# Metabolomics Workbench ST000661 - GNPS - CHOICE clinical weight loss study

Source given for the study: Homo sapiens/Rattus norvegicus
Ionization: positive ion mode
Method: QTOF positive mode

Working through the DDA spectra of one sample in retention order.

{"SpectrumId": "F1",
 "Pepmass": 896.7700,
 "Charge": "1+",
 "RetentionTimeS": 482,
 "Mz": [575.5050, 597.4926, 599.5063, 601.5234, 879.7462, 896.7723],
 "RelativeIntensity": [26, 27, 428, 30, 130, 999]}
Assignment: Main product ions: 879.7462 C57H99O6+, 601.5234 C39H69O4+, 599.5063 C39H67O4+. Lipid: TG 54:6 (C57H98O6, [M+NH4]+).

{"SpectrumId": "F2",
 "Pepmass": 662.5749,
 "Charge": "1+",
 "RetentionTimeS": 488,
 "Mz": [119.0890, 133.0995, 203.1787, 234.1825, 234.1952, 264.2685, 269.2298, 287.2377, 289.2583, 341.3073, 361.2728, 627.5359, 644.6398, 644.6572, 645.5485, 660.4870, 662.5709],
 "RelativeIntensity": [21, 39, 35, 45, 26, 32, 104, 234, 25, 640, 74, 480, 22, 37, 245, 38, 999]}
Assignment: Assigned ions: 645.5485 C41H73O5+, 627.5359 C41H71O4+, 361.2728 C23H37O3+, 341.3073 C21H41O3+, 287.2377 C20H31O+, 203.1787 C15H23+. Head-group and chain ions give diacylglycerol: DG 18:0_20:4, C41H72O5, [M+NH4]+.

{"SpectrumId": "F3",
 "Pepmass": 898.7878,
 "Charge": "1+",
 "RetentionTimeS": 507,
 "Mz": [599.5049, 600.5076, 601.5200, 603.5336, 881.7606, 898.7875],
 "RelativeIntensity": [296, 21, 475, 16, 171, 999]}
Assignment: Fragments: 601.5200 C39H69O4+, 599.5049 C39H67O4+. Lipid: TG 54:5 (C57H100O6, [M+NH4]+).

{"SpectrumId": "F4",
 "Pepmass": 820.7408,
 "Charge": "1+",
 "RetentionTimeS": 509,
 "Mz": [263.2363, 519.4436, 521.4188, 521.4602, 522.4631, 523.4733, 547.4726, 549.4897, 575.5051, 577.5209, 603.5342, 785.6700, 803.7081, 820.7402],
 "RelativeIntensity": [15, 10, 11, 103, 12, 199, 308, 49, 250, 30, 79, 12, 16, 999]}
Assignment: Level 3: TG 48:2 | C51H94O6 | [M+NH4]+.

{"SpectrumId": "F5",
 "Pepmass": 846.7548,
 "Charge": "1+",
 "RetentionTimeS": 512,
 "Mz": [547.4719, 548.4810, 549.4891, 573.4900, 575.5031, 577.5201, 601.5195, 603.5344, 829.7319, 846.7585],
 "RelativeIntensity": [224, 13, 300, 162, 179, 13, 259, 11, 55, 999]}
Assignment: [M+NH4]+ of TG 50:3, C53H96O6 (rule-based lipid annotation).

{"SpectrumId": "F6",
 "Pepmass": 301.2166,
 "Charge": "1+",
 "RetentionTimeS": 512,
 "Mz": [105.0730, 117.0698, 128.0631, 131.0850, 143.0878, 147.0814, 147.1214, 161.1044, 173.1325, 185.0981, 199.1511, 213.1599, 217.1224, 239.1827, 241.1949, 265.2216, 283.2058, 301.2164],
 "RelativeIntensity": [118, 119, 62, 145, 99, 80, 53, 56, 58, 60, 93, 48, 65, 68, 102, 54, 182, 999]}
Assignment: Ion formula C20H29O2+; adduct and structure open. (p = 1.00)

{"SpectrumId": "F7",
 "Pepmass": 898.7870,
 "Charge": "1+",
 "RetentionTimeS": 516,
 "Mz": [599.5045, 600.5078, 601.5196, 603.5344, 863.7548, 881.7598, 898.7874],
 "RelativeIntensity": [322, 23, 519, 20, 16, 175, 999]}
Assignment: Level 3: TG 54:5 | C57H100O6 | [M+NH4]+.

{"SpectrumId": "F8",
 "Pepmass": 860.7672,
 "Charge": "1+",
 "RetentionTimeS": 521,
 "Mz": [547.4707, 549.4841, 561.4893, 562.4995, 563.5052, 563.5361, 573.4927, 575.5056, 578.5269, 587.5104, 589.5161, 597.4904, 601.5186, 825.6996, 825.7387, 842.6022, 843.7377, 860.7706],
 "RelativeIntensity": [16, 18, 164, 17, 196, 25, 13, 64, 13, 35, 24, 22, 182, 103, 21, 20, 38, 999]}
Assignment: Level 3: TG 51:3 | C54H98O6 | [M+NH4]+. Only the total of carbons and double bonds is known.

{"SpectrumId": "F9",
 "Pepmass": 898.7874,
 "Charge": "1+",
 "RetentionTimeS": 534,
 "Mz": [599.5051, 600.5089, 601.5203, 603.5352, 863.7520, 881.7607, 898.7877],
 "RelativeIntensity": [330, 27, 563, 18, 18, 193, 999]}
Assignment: Fragment formulas: 881.7607 C57H101O6+, 601.5203 C39H69O4+, 599.5051 C39H67O4+. [M+NH4]+ of TG 54:5, C57H100O6 (rule-based lipid annotation).

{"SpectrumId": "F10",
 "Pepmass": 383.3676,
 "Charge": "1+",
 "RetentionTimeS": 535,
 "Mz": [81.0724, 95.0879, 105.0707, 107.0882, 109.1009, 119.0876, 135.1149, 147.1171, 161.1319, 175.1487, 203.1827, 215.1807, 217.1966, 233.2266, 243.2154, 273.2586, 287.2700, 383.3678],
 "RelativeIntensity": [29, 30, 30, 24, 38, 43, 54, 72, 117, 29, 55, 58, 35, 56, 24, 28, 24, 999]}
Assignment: Ion formula C28H47+; adduct and structure open. Class: Steroids and steroid derivatives. (p = 1.00)

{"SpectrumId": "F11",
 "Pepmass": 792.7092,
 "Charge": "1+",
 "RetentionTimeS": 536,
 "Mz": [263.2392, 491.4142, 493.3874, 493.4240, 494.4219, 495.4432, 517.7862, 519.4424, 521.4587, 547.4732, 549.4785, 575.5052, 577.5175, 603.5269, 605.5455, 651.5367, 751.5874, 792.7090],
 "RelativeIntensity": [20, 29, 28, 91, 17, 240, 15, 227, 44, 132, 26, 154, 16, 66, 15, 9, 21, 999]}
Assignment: Ion formula C49H94NO6+; adduct and structure open. (p = 0.98)

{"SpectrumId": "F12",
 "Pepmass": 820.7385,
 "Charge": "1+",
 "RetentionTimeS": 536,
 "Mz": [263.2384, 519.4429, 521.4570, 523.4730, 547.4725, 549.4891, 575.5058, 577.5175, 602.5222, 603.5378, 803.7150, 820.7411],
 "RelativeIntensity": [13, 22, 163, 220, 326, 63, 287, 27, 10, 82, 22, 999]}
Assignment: triacylglycerol; TG 48:2; C51H94O6; [M+NH4]+.

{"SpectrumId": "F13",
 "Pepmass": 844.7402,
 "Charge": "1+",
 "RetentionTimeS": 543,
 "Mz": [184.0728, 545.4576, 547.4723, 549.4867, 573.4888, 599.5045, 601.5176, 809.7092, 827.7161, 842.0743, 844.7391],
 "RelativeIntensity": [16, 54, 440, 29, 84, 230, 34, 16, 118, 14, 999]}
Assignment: Assigned ions: 599.5045 C39H67O4+, 547.4723 C35H63O4+. triacylglycerol; TG 50:4; C53H94O6; [M+NH4]+.

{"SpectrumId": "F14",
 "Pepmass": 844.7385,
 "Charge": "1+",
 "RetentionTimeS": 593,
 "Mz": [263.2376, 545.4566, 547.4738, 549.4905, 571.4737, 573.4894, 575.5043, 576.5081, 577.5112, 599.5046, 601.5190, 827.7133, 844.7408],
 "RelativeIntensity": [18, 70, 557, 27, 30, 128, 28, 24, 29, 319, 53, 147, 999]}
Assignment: Level 3: TG 50:4 | C53H94O6 | [M+NH4]+.

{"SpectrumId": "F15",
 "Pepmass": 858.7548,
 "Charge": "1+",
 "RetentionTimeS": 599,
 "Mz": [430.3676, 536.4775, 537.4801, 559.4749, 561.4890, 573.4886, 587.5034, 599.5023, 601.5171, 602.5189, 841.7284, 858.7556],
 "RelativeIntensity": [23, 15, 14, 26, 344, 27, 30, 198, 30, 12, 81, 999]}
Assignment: triacylglycerol; TG 51:4; C54H96O6; [M+NH4]+.

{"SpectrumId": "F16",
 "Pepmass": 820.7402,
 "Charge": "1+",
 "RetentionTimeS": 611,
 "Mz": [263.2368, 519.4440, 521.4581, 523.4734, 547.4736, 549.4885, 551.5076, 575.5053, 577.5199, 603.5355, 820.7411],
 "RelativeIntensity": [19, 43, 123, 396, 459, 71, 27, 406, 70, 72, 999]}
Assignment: Level 3: TG 48:2 | C51H94O6 | [M+NH4]+. Sum composition; the individual chains are not resolved.

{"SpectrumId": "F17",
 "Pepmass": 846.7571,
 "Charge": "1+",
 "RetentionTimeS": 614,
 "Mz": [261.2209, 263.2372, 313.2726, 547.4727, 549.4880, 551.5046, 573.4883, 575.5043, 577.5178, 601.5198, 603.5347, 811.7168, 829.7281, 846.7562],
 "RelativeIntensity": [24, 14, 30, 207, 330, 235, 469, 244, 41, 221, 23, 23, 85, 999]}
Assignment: triacylglycerol; TG 50:3; C53H96O6; [M+NH4]+.

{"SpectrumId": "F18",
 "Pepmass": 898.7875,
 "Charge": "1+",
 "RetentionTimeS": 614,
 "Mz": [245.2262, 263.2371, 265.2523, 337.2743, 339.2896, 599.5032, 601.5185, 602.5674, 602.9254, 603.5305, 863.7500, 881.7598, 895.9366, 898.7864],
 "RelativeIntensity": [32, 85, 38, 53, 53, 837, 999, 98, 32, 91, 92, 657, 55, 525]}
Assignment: Lipid: TG 54:5 (C57H100O6, [M+NH4]+).

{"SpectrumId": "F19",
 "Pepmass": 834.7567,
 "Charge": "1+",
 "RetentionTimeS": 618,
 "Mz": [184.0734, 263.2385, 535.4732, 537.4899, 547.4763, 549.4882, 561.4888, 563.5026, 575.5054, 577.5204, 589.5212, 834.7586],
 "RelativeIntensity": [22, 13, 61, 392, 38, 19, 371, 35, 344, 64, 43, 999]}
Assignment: triacylglycerol; TG 49:2; C52H96O6; [M+NH4]+.

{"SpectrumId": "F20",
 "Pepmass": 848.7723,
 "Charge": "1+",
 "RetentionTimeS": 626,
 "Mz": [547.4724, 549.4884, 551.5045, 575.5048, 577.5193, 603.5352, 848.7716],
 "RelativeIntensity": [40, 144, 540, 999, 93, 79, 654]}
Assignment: [M+NH4]+ of TG 50:2, C53H98O6 (rule-based lipid annotation).

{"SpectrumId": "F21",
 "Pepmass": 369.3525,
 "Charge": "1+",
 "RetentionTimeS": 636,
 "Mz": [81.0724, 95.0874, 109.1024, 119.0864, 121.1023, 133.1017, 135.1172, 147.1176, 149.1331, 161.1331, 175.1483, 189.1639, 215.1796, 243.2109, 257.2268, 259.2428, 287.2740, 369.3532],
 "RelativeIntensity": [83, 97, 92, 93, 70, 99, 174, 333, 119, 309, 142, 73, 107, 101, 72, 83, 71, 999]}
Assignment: Ion formula C27H45+; adduct and structure open. (p = 1.00)

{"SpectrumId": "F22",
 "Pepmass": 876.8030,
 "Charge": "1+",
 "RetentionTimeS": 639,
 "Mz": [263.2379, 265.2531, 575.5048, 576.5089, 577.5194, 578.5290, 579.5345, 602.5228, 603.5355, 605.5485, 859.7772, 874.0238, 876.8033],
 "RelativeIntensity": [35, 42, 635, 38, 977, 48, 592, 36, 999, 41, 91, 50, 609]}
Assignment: Fragments: 603.5355 C39H71O4+, 579.5345 C37H71O4+, 577.5194 C37H69O4+, 575.5048 C37H67O4+. Level 3: TG 52:2 | C55H102O6 | [M+NH4]+. Only the total of carbons and double bonds is known.

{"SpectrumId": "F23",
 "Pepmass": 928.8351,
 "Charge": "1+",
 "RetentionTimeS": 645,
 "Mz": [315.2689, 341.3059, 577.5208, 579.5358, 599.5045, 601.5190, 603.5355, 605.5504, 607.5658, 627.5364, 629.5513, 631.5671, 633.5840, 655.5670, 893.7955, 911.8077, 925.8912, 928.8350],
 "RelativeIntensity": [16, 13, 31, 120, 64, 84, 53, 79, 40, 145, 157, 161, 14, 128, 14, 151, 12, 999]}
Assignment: [M+NH4]+ of TG 56:4, C59H106O6 (rule-based lipid annotation).

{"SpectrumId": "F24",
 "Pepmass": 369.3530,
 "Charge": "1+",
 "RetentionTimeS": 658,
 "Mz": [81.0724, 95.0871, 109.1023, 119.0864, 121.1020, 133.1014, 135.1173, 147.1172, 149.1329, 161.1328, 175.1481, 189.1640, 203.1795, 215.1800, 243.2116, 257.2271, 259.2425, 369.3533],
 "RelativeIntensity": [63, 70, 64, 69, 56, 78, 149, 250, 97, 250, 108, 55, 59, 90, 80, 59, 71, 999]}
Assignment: Ion formula C27H45+; adduct and structure open. (p = 1.00)

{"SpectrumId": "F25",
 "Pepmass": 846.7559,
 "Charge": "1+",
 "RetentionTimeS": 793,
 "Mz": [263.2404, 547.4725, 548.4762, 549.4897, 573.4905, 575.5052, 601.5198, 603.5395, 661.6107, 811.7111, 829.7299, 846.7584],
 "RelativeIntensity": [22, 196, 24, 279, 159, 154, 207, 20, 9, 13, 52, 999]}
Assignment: Peaks explained: 829.7299 C53H97O6+, 601.5198 C39H69O4+, 575.5052 C37H67O4+, 573.4905 C37H65O4+, 549.4897 C35H65O4+, 547.4725 C35H63O4+. Lipid: TG 50:3 (C53H96O6, [M+NH4]+).

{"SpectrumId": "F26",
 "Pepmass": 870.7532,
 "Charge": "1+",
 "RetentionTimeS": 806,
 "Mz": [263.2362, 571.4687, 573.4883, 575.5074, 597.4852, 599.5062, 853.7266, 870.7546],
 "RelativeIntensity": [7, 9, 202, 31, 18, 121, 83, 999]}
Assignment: Lipid: TG 52:5 (C55H96O6, [M+NH4]+).
